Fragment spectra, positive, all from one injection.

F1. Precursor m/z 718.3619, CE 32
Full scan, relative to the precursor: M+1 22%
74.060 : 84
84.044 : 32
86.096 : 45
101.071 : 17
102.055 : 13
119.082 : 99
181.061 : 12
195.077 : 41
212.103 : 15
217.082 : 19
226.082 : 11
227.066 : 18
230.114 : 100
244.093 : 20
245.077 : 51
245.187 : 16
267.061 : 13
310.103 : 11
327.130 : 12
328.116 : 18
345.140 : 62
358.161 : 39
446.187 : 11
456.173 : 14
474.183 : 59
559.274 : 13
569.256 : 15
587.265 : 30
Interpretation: Ion C30H52N7O13+, likely [M+H]+ of C30H51N7O13; structure open. Likely class: Carboxylic acids and derivatives. (p = 0.99). Retention time: 7.6 min.

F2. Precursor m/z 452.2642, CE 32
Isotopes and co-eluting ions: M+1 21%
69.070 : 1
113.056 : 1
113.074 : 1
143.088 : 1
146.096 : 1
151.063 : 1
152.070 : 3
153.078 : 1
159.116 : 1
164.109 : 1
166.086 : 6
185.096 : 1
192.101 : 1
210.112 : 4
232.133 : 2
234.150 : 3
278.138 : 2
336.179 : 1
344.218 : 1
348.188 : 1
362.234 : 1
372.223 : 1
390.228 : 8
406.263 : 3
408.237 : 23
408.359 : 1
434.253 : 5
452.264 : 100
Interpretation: Ion formula probably C24H38NO7+. (p = 0.81). Retention time: 7.6 min.

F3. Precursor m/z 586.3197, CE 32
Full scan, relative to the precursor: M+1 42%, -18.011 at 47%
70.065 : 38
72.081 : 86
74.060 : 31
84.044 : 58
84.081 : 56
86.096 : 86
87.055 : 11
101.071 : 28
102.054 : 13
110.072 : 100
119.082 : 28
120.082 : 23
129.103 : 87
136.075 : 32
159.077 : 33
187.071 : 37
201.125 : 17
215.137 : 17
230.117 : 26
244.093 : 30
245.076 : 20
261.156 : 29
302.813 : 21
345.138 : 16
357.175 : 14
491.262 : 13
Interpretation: The ion is C25H44N7O9+. This ion alone may not settle the call. (p = 0.93). Retention time: 7.6 min.

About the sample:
Instrument: Thermo Q Exactive HF-X Orbitrap
Study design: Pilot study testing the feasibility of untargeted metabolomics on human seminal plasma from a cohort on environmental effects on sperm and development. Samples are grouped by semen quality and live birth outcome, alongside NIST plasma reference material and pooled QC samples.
Run type: pooled QC
Sample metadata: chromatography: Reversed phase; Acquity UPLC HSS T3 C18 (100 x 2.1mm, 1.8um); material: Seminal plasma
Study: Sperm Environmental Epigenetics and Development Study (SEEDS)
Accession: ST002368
